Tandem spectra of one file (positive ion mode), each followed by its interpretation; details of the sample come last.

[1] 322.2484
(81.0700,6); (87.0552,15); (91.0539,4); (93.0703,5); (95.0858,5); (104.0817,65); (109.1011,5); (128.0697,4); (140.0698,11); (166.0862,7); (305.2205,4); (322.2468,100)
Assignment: C18H32N3O2+; most likely C18H31N3O2 as [M+H]+. No structure assigned. Confidence 0.92. Retention time: 480 s.
Annotated peaks: 322.2468: precursor; 305.2205: C18H29N2O2+ (NH3 lost); 166.0862: C9H12NO2+; 140.0698: C7H10NO2+; 128.0697: C6H10NO2+; 109.1011: C8H13+; 104.0817: C3H10N3O+; 95.0858: C7H11+; 93.0703: C7H9+; 91.0539: C7H7+; 87.0552: C3H7N2O+; 81.0700: C6H9+

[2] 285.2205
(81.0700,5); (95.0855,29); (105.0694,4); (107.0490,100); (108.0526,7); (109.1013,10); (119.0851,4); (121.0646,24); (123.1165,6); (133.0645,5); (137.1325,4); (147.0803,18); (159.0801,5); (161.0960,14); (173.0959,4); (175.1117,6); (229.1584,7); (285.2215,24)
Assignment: The ion is C20H29O+. Confidence 1.00. Retention time: 606 s.
Annotated peaks: 285.2215: precursor; 229.1584: C16H21O+ (C4H8 lost); 175.1117: C12H15O+; 173.0959: C12H13O+; 161.0960: C11H13O+; 159.0801: C11H11O+; 147.0803: C10H11O+; 137.1325: C10H17+; 133.0645: C9H9O+; 123.1165: C9H15+; 121.0646: C8H9O+; 119.0851: C9H11+; 109.1013: C8H13+; 107.0490: C7H7O+; 105.0694: C8H9+; 95.0855: C7H11+; 81.0700: C6H9+

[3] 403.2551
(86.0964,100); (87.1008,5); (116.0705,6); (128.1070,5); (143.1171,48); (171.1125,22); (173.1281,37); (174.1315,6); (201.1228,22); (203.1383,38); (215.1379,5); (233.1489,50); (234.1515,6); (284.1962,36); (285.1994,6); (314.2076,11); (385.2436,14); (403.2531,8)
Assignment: C18H35N4O6+; most likely C18H34N4O6 as [M+H]+. No structure assigned. Likely class: Polypeptides. Confidence 0.92. Retention time: 272 s.
Annotated peaks: 403.2531: precursor; 385.2436: C18H33N4O5+ (H2O lost); 284.1962: C14H26N3O3+; 233.1489: C10H21N2O4+; 215.1379: C10H19N2O3+; 203.1383: C9H19N2O3+; 201.1228: C9H17N2O3+; 173.1281: C8H17N2O2+; 171.1125: C8H15N2O2+; 143.1171: C7H15N2O+; 128.1070: C7H14NO+; 116.0705: C5H10NO2+; 86.0964: C5H12N+

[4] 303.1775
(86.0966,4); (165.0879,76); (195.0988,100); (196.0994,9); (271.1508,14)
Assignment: The ion is C11H23N6O4+. Confidence 0.90. Retention time: 301 s.
Annotated peaks: 271.1508: C10H19N6O3+ (CH4O lost); 195.0988: C9H13N3O2+•; 165.0879: C6H9N6+; 86.0966: C5H12N+

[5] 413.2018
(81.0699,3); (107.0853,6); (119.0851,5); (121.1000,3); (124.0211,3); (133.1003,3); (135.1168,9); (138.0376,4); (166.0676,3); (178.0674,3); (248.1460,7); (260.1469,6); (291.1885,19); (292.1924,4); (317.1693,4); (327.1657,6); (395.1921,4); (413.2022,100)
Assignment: Formula only (level 4): C24H29FN2OS, [M+H]+. Retention time: 564 s.
Annotated peaks: 413.2022: precursor; 395.1921: C24H28FN2S+ (H2O lost); 327.1657: C20H25NOS+•; 317.1693: C23H22F+ (CH8N2OS lost); 178.0674: C10H12NS+; 166.0676: C9H12NS+; 133.1003: C10H13+; 124.0211: C6H6NS+; 121.1000: C9H13+; 119.0851: C9H11+; 81.0699: C6H9+

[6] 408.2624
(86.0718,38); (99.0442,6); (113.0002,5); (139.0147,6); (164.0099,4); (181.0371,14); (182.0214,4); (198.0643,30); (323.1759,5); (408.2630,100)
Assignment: Unknown. Retention time: 497 s.

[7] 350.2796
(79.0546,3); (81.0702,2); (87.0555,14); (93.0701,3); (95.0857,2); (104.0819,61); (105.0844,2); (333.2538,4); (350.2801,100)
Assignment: C20H36N3O2+; most likely C20H35N3O2 as [M+H]+. No structure assigned. Confidence 0.93. Retention time: 529 s.
Annotated peaks: 350.2801: precursor; 333.2538: C20H33N2O2+ (NH3 lost); 104.0819: C3H10N3O+; 93.0701: C7H9+; 87.0555: C3H7N2O+; 79.0546: C6H7+

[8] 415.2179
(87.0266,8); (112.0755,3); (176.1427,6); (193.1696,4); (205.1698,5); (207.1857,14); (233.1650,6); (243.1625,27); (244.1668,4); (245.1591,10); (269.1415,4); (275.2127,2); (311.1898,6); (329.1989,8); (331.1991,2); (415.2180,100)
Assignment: Unassigned. Retention time: 446 s.

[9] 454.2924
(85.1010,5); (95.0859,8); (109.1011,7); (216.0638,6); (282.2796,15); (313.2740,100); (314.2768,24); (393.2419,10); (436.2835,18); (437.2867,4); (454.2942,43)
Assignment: Lipid LPE 16:0 (C21H44NO7P, [M+H]+), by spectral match. The spectrum gives chain length, not branching or attachment site. Compound class: lysophosphatidylethanolamine. Retention time: 589 s.
Annotated peaks: 454.2942: precursor; 436.2835: C21H43NO6P+ (H2O lost); 313.2740: C19H37O3+; 282.2796: C18H36NO+

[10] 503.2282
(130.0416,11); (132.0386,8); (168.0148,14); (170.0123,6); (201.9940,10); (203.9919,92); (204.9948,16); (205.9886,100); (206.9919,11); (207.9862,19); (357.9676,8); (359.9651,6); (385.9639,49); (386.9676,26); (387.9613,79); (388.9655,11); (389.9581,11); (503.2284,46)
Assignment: Unassigned. Retention time: 585 s.

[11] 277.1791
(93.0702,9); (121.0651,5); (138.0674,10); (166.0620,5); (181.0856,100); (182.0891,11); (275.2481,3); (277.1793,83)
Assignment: Best ion formula, uncertain: C17H25O3+. Confidence 0.65. Retention time: 553 s.
Annotated peaks: 277.1793: precursor; 181.0856: C10H13O3+ (C7H12 lost); 138.0674: C8H10O2+•; 121.0651: C8H9O+; 93.0702: C7H9+

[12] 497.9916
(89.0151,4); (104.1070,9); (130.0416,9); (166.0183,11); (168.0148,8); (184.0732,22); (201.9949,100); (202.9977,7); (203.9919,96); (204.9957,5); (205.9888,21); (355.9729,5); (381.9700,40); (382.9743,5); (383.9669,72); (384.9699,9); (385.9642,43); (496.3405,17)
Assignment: Unassigned. Retention time: 581 s.

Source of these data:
Species: Callyspongia (sponge)
Setting: Solomon Islands
Material: frozen sponge tissue
Extract: dichloromethane-methanol (1:1)
Method: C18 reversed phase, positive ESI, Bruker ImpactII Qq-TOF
Study: Mass spec data for marine sponges of disparate phylogeny
MassIVE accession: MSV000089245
